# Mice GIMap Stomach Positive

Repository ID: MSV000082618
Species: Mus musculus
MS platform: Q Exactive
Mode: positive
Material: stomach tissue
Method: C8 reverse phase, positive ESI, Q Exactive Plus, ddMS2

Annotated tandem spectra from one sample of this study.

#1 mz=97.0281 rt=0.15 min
53.002: 2 C3HO+; 53.039: 1; 55.018: 2 C3H3O+; 55.054: 14; 67.054: 1; 69.033: 28 C4H5O+; 69.045: 4; 69.070: 2; 71.013: 2 C3H3O2+; 79.018: 3 C5H3O+; 79.054: 4; 80.013: 1; 97.028: 100 C5H5O2+ precursor
Call: Composition C5H5O2+; not identified further. May be an in-source fragment. Confidence 1.00.

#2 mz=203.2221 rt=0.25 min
58.065: 9 C3H8N+; 70.065: 8 C4H8N+; 72.081: 5 C4H10N+; 84.081: 28 C5H10N+; 112.112: 100; 129.138: 79 C7H17N2+ (*CCCCNCCCN); 203.223: 15 C10H27N4+ precursor
Call: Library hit: Spermine; C10H26N4; [M+H]+; NCCCNCCCCNCCCN. Belongs to Organonitrogen compounds.

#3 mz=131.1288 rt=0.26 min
56.965: 5; 60.056: 32; 72.081: 100 C4H10N+ (*CCCCN); 85.048: 4; 97.076: 5; 114.102: 20 C5H12N3+; 121.027: 3; 131.129: 8 C5H15N4+ precursor
Call: C5H14N4, seen as [M+H]+; assigned to Agmatine, N=C(N)NCCCCN. Class: Organonitrogen compounds. Confidence 0.95.
Structure candidates for C5H14N4 [M+H]+, most likely first: Agmatine, N=C(N)NCCCCN, p=95% | something else, p=5%

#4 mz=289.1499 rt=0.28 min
56.050: 5 C3H6N+; 83.060: 48 C4H7N2+; 84.044: 100 C4H6NO+; 101.071: 4 C4H9N2O+; 112.895: 4; 116.070: 4 C5H10NO2+; 128.081: 5 C5H10N3O+; 129.065: 6 C5H9N2O2+; 144.065: 62 C6H10NO3+; 161.092: 6 C6H13N2O3+; 181.979: 4; 240.097: 6 C10H14N3O4+; 254.113: 9 C11H16N3O4+; 255.097: 33; 271.139: 54 C11H19N4O4+; 272.123: 26 C11H18N3O5+
Call: Ion C11H21N4O5+, likely [M+H]+ of C11H20N4O5; structure open. Class: Carboxylic acids and derivatives. Confidence 0.97.
Structure candidates for C11H20N4O5 [M+H]+, most likely first: COC(=O)C(CCC(N)=O)NC(=O)C(N)CCC(N)=O (in silico), p=21% | something else, p=79%

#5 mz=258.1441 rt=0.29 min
60.081: 8 C3H10N+; 70.065: 57 C4H8N+; 84.044: 12 C4H6NO+; 86.096: 17 C5H12N+; 104.107: 100 C5H14NO+; 124.999: 23; 144.065: 18 C6H10NO3+; 161.091: 21 C6H13N2O3+; 184.073: 10; 241.117: 4; 258.144: 23 C11H20N3O4+ precursor
Call: Ion formula probably C11H20N3O4+. This ion alone may not settle the call. Confidence 0.88.
